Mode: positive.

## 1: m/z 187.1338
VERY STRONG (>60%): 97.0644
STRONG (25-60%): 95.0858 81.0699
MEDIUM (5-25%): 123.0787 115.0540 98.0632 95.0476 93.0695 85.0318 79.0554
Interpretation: Composition C10H19O3+; not identified further. This ion alone may not settle the call. (p = 0.91). RT 3.1 min.
Annotated peaks: 79.0554 C6H7+; 81.0699 C6H9+; 93.0695 C7H9+ (loss of C3H10O3); 95.0476 C6H7O+ (loss of C4H12O2); 95.0858 C7H11+ (loss of C3H8O3); 97.0644 C6H9O+ (loss of C4H10O2)

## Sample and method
Organism: Homo sapiens
Acquired on: maXis
Preparation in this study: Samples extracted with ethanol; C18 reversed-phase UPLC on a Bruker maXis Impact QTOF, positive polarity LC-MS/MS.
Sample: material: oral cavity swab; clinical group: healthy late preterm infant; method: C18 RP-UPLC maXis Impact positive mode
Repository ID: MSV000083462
